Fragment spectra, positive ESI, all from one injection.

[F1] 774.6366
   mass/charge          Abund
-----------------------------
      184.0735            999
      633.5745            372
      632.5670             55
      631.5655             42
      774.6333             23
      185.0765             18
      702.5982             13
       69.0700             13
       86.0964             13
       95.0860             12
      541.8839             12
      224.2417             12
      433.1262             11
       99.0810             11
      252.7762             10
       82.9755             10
[M+H]+ of PC O-36:1, C44H88NO7P (rule-based lipid annotation). Sum composition; the individual chains are not resolved.
Annotated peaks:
774.6333 precursor
631.5655 C41H75O4+
184.0735 C5H15NO4P+

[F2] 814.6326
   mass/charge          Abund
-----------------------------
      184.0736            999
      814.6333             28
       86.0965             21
Likely formula C46H88NO8P ([M+H]+, ion C46H89NO8P+). Likely class: Glycerophospholipids. Estimated probability 1.00.
Annotated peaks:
814.6333 precursor
184.0736 C5H15NO4P+

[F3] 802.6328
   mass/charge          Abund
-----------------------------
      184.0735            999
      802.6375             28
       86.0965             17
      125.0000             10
[M+H]+ of PC 37:1, C45H88NO8P. Estimated probability 1.00.
Annotated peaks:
802.6375 precursor
184.0735 C5H15NO4P+

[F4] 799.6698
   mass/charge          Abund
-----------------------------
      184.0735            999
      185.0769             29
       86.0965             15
[M+H]+ of SM 41:2;O2, C46H91N2O6P. Estimated probability 0.99.
Annotated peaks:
184.0735 C5H15NO4P+

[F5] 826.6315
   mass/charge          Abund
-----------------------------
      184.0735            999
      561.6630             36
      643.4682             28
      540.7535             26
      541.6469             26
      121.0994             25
Ion formula C47H89NO8P+; adduct and structure open. Likely class: Glycerophospholipids. Estimated probability 0.90.
Annotated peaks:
184.0735 C5H15NO4P+

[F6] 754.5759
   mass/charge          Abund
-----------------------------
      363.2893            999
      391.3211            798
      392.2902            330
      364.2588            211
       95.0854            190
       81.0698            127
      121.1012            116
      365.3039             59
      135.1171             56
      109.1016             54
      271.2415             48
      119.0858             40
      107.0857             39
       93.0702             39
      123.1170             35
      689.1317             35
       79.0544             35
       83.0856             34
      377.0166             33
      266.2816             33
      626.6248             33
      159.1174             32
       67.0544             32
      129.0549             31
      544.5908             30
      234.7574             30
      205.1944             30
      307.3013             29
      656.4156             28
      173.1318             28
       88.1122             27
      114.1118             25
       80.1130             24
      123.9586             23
Ion formula C43H81NO7P+; adduct and structure open. Estimated probability 1.00.
Annotated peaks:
391.3211 C25H43O3+
365.3039 C23H41O3+
363.2893 C23H39O3+
271.2415 C20H31+
135.1171 C10H15+
121.1012 C9H13+
109.1016 C8H13+
95.0854 C7H11+
81.0698 C6H9+

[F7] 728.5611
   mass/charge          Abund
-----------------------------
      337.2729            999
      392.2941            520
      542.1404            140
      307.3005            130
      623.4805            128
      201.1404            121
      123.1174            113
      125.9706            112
Ion formula C41H79NO7P+; adduct and structure open. Estimated probability 0.98.
Annotated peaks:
623.4805 C37H68O5P+
337.2729 C21H37O3+
307.3005 C21H39O+
123.1174 C9H15+

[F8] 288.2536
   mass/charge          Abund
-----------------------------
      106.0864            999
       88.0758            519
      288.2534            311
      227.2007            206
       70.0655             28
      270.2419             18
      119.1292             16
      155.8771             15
Lauryl diethanolamide, C16H33NO3, [M+H]+, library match (level 2). SMILES C(CO)N(CCO)C(=O)CCCCCCCCCCC Chain isomers are possible. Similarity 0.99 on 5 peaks.
Annotated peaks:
288.2534 precursor
270.2419 C16H32NO2+ (H2O lost)
227.2007 C14H27O2+ (C2H7NO lost)
106.0864 C4H12NO2+
88.0758 C4H10NO+
70.0655 C4H8N+

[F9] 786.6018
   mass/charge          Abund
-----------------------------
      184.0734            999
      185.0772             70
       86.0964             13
Ion formula C44H85NO8P+; adduct and structure open. Estimated probability 1.00.
Annotated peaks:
184.0734 C5H15NO4P+

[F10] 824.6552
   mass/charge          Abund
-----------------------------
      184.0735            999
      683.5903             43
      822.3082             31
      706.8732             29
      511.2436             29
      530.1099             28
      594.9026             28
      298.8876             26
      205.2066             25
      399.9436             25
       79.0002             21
Lipid: PC O-40:4 (C48H90NO7P, [M+H]+).
Annotated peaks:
184.0735 C5H15NO4P+

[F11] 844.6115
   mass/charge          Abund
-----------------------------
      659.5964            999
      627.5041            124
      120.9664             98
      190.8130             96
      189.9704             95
[M+H]+ of PS 40:2, C46H86NO10P (rule-based lipid annotation).
Annotated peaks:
659.5964 C43H79O4+

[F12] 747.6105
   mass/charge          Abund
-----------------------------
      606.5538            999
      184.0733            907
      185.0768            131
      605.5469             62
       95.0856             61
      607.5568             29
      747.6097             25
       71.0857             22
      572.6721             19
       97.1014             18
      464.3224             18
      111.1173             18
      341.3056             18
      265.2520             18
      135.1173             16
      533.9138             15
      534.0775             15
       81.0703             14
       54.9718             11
Not annotated.

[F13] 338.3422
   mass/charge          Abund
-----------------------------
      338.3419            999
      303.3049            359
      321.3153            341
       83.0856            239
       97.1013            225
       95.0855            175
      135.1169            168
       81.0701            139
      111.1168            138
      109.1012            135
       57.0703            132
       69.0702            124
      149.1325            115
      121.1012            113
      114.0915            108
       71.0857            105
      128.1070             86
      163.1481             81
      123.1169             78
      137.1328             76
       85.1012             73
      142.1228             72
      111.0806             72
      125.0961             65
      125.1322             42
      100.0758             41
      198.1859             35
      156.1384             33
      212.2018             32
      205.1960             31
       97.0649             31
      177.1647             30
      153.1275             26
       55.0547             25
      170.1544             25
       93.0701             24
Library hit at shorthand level: FA 22:1 amide | C22H43NO | [M+H]+.
Annotated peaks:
338.3419 precursor
321.3153 C22H41O+ (NH3 lost)
303.3049 C22H39+ (H2O + NH3 lost)
212.2018 C13H26NO+
198.1859 C12H24NO+
177.1647 C13H21+
170.1544 C10H20NO+
163.1481 C12H19+
156.1384 C9H18NO+
153.1275 C10H17O+
149.1325 C11H17+
142.1228 C8H16NO+
137.1328 C10H17+
135.1169 C10H15+
128.1070 C7H14NO+
125.1322 C9H17+
125.0961 C8H13O+
123.1169 C9H15+
121.1012 C9H13+
114.0915 C6H12NO+
111.1168 C8H15+
111.0806 C7H11O+
109.1012 C8H13+
100.0758 C5H10NO+
97.1013 C7H13+
97.0649 C6H9O+
95.0855 C7H11+
93.0701 C7H9+
85.1012 C6H13+
83.0856 C6H11+
81.0701 C6H9+
71.0857 C5H11+
69.0702 C5H9+
57.0703 C4H9+

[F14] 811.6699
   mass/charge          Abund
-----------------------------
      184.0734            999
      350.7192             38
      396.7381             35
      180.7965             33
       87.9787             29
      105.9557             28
Lipid: SM 42:3;O2 (C47H91N2O6P, [M+H]+).
Annotated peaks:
184.0734 C5H15NO4P+

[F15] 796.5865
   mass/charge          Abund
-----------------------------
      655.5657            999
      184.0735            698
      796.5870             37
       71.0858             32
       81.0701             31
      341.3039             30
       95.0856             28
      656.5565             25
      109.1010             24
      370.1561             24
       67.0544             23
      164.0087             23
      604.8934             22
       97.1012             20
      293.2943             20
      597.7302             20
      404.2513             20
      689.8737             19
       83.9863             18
Ion formula C45H83NO8P+; adduct and structure open. Estimated probability 0.99.
Annotated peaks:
796.5870 precursor
655.5657 C43H75O4+
184.0735 C5H15NO4P+

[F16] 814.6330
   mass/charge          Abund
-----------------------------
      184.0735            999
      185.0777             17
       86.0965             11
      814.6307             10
Likely formula C46H88NO8P ([M+H]+, ion C46H89NO8P+). Likely class: Glycerophospholipids. Estimated probability 1.00.
Annotated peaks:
814.6307 precursor
184.0735 C5H15NO4P+

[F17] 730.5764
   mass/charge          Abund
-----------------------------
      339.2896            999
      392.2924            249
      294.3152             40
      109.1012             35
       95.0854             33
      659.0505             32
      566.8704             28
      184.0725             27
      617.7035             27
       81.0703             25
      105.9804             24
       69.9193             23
Ion formula C41H81NO7P+; adduct and structure open. Estimated probability 1.00.
Annotated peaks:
392.2924 C20H43NO4P+
339.2896 C21H39O3+
294.3152 C20H40N+

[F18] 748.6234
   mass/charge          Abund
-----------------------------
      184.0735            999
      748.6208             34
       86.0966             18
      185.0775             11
[M+H]+ of PC O-34:0, C42H86NO7P. Estimated probability 0.99.
Annotated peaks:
748.6208 precursor
184.0735 C5H15NO4P+

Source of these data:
Sample origin: Homo sapiens
Mass spectrometer: Thermo Q Exactive Orbitrap
Sample metadata: method: positive polarity, reversed-phase C18; extract: butanol-methanol (1:1); material: LNCaP AI cells; strain: LNCaP AI; chromatography: Reversed phase; Acquity CSH C18 (100 x 2.1mm, 1.7um)
Title: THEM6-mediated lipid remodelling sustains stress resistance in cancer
